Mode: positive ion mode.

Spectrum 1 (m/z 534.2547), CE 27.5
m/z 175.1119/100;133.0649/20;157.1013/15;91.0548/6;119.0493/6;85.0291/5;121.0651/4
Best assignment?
Ion C24H40NO12+, likely [M+NH4]+ of C24H36O12; structure open. Likely class: Organooxygen compounds. (p = 1.00).
Peak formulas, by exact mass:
- 85.0291 C4H5O2+
- 91.0548 C7H7+
- 119.0493 C8H7O+
- 133.0649 C9H9O+
- 157.1013 C12H13+
- 175.1119 C12H15O+

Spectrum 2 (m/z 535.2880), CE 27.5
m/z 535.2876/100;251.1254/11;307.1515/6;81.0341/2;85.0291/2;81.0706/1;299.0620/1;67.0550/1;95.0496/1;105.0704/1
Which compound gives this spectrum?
Ion C27H44NaO9+, likely [M+Na]+ of C27H44O9; structure open. (p = 0.97).
Peak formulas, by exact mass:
- 67.0550 C5H7+
- 81.0341 C5H5O+
- 81.0706 C6H9+
- 85.0291 C4H5O2+
- 95.0496 C6H7O+
- 105.0704 C8H9+
- 251.1254 C12H20NaO4+
- 307.1515 C15H24NaO5+
- 535.2876 precursor

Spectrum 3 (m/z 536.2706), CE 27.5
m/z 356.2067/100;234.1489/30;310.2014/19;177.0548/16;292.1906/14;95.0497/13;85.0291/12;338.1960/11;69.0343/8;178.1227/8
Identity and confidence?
The ion is C24H42NO12+. (p = 0.96).
Peak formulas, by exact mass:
- 69.0343 C4H5O+
- 85.0291 C4H5O2+
- 95.0497 C6H7O+
- 177.0548 C10H9O3+
- 178.1227 C11H16NO+
- 234.1489 C14H20NO2+
- 292.1906 C17H26NO3+
- 310.2014 C17H28NO4+
- 338.1960 C18H28NO5+
- 356.2067 C18H30NO6+

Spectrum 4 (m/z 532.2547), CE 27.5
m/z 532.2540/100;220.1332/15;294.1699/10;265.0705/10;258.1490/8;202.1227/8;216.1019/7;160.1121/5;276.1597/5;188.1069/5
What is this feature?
Ion formula probably C28H38NO9+. (p = 0.79).
Peak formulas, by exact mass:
- 160.1121 C11H14N+
- 188.1069 C12H14NO+
- 202.1227 C13H16NO+
- 216.1019 C13H14NO2+
- 220.1332 C13H18NO2+
- 258.1490 C16H20NO2+
- 265.0705 C13H13O6+
- 276.1597 C16H22NO3+
- 294.1699 C16H24NO4+
- 532.2540 precursor

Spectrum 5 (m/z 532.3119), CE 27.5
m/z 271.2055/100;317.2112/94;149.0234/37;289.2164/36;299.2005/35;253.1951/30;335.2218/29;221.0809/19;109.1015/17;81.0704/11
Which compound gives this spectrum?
Ion C26H46NO10+, likely [M+NH4]+ of C26H42O10; structure open. (p = 0.99).
Possible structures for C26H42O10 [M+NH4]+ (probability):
- 20% CC1(CCOC2OC(CO)C(O)C(O)C2O)CCC23OC2(C1)C(O)CC1C(C)(C(=O)O)CCCC13C
- 5% CC12CCC3C(CC(O)C4C(C)(C(=O)O)CCCC34C)(C1)OC2COC1OC(CO)C(O)C(O)C1O
- 75% something else
Peak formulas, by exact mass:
- 81.0704 C6H9+
- 109.1015 C8H13+
- 149.0234 C8H5O3+
- 221.0809 C12H13O4+
- 253.1951 C19H25+
- 271.2055 C19H27O+
- 289.2164 C19H29O2+
- 335.2218 C20H31O4+

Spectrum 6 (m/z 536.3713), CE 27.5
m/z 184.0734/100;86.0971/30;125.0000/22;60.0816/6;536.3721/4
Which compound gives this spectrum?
Lipid: LPC 19:1 (C27H54NO7P, [M+H]+).
Peak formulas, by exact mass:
- 60.0816 C3H10N+
- 86.0971 C5H12N+
- 125.0000 C2H6O4P+
- 184.0734 C5H15NO4P+
- 536.3721 precursor

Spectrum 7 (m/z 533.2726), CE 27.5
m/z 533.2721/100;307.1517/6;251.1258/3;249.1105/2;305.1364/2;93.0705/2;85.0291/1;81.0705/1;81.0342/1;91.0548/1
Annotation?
Ion C27H42NaO9+, likely [M+Na]+ of C27H42O9; structure open. (p = 0.93).
Peak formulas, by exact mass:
- 81.0342 C5H5O+
- 81.0705 C6H9+
- 85.0291 C4H5O2+
- 91.0548 C7H7+
- 93.0705 C7H9+
- 249.1105 C12H18NaO4+
- 251.1258 C12H20NaO4+
- 305.1364 C15H22NaO5+
- 307.1517 C15H24NaO5+
- 533.2721 precursor

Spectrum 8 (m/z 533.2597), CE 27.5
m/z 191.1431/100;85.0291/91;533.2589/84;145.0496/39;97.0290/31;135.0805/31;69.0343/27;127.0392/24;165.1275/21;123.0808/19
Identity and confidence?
The ion is C25H41O12+. (p = 0.98).
Peak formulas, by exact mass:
- 69.0343 C4H5O+
- 85.0291 C4H5O2+
- 97.0290 C5H5O2+
- 123.0808 C8H11O+
- 127.0392 C6H7O3+
- 135.0805 C9H11O+
- 145.0496 C6H9O4+
- 165.1275 C11H17O+
- 191.1431 C13H19O+
- 533.2589 precursor

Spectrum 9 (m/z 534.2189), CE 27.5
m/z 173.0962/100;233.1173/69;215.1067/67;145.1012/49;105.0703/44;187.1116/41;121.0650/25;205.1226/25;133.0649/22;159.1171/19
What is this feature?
Ion C23H36NO13+, likely [M+NH4]+ of C23H32O13; structure open. (p = 0.98).
Peak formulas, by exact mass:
- 105.0703 C8H9+
- 121.0650 C8H9O+
- 133.0649 C9H9O+
- 145.1012 C11H13+
- 159.1171 C12H15+
- 173.0962 C12H13O+
- 187.1116 C13H15O+
- 205.1226 C13H17O2+
- 215.1067 C14H15O2+
- 233.1173 C14H17O3+

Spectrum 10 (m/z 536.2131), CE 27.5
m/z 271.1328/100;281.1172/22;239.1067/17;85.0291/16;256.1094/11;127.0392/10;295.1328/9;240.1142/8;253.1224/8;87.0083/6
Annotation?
Ion C26H34NO11+, likely [M+NH4]+ of C26H30O11; structure open. (p = 0.99).
Peak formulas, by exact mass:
- 85.0291 C4H5O2+
- 87.0083 C3H3O3+
- 127.0392 C6H7O3+
- 239.1067 C16H15O2+
- 253.1224 C17H17O2+
- 256.1094 C16H16O3+•
- 271.1328 C17H19O3+
- 281.1172 C18H17O3+
- 295.1328 C19H19O3+

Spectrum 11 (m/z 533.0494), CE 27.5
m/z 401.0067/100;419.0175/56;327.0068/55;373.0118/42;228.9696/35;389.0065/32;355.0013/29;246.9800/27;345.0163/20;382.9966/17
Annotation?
No confident match or formula.

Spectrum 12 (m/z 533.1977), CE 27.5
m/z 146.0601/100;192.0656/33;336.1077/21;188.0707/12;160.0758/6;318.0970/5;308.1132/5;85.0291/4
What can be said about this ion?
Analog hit: a known compound | O=C(O)Cc1cn(C2OC(CO)C(O)C(O)C2OC2OC(CO)C(O)C(O)C2O)c2ccccc12 | [M+NH4]+ | delta +15.9949 | +O. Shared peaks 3, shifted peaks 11. So [M+NH4]+ of C22H29NO13. Suggests an extra oxygen (hydroxylated or oxidized form). The scaffold is a hypothesis.
Peak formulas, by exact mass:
- 85.0291 C4H5O2+
- 146.0601 C9H8NO+
- 160.0758 C10H10NO+
- 188.0707 C11H10NO2+
- 192.0656 C10H10NO3+
- 308.1132 C15H18NO6+
- 336.1077 C16H18NO7+

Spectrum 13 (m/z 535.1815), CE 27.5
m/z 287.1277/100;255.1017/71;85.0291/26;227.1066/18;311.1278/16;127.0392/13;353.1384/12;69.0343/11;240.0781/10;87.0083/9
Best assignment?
The ion is C26H31O12+. (p = 0.99).
Peak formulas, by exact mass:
- 69.0343 C4H5O+
- 85.0291 C4H5O2+
- 87.0083 C3H3O3+
- 127.0392 C6H7O3+
- 227.1066 C15H15O2+
- 240.0781 C15H12O3+•
- 255.1017 C16H15O3+
- 287.1277 C17H19O4+
- 311.1278 C19H19O4+
- 353.1384 C21H21O5+

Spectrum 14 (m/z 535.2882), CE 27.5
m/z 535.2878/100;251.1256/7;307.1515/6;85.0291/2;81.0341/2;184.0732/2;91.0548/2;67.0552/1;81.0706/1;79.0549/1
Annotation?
Ion C27H44NaO9+, likely [M+Na]+ of C27H44O9; structure open. (p = 0.96).
Peak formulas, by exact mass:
- 67.0552 C5H7+
- 79.0549 C6H7+
- 81.0341 C5H5O+
- 81.0706 C6H9+
- 85.0291 C4H5O2+
- 91.0548 C7H7+
- 184.0732 C9H12O4+•
- 251.1256 C12H20NaO4+
- 307.1515 C15H24NaO5+
- 535.2878 precursor

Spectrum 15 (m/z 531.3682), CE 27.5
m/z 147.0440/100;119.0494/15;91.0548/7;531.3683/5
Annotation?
Ion formula probably C32H51O6+. (p = 0.79).
Peak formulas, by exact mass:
- 91.0548 C7H7+
- 119.0494 C8H7O+
- 147.0440 C9H7O2+
- 531.3683 precursor

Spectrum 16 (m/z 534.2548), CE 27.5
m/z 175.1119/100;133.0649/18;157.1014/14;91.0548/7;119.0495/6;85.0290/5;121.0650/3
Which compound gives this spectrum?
Ion C24H40NO12+, likely [M+NH4]+ of C24H36O12; structure open. Likely class: Organooxygen compounds. (p = 1.00).
Peak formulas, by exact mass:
- 85.0290 C4H5O2+
- 91.0548 C7H7+
- 119.0495 C8H7O+
- 133.0649 C9H9O+
- 157.1014 C12H13+
- 175.1119 C12H15O+

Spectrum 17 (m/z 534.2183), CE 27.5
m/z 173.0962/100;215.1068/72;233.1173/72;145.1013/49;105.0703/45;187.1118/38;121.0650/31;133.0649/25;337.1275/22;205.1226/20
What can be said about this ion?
Ion C23H36NO13+, likely [M+NH4]+ of C23H32O13; structure open. (p = 0.98).
Peak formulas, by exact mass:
- 105.0703 C8H9+
- 121.0650 C8H9O+
- 133.0649 C9H9O+
- 145.1013 C11H13+
- 173.0962 C12H13O+
- 187.1118 C13H15O+
- 205.1226 C13H17O2+
- 215.1068 C14H15O2+
- 233.1173 C14H17O3+
- 337.1275 C17H21O7+

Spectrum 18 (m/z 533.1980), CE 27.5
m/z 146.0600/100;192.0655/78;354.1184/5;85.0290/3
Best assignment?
Level 3: related to the [M+NH4]+ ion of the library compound, O=C(O)Cc1cn(C2OC(CO)C(O)C(O)C2OC2OC(CO)C(O)C(O)C2O)c2ccccc12, with +O (+15.9949 Da). 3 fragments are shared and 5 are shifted. Formula C22H29NO13, [M+NH4]+. Reads as an extra oxygen (hydroxylated or oxidized form). Treat the relationship as a lead only.
Peak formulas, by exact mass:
- 85.0290 C4H5O2+
- 146.0600 C9H8NO+
- 192.0655 C10H10NO3+
- 354.1184 C16H20NO8+

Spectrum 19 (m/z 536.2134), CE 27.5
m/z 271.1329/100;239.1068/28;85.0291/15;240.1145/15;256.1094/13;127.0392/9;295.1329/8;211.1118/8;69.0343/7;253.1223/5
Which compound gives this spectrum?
Ion C26H34NO11+, likely [M+NH4]+ of C26H30O11; structure open. (p = 0.99).
Peak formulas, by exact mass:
- 69.0343 C4H5O+
- 85.0291 C4H5O2+
- 127.0392 C6H7O3+
- 211.1118 C15H15O+
- 239.1068 C16H15O2+
- 240.1145 C16H16O2+•
- 253.1223 C17H17O2+
- 256.1094 C16H16O3+•
- 271.1329 C17H19O3+
- 295.1329 C19H19O3+

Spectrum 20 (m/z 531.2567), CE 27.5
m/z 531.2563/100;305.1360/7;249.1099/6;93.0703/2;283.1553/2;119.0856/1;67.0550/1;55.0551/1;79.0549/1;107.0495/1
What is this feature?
Ion C27H40NaO9+, likely [M+Na]+ of C27H40O9; structure open. (p = 0.96).
Peak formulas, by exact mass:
- 55.0551 C4H7+
- 67.0550 C5H7+
- 79.0549 C6H7+
- 93.0703 C7H9+
- 107.0495 C7H7O+
- 119.0856 C9H11+
- 249.1099 C12H18NaO4+
- 305.1360 C15H22NaO5+
- 531.2563 precursor

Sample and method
Organism listed for the study: Stemona japonica
MS platform: Q Exactive
Title: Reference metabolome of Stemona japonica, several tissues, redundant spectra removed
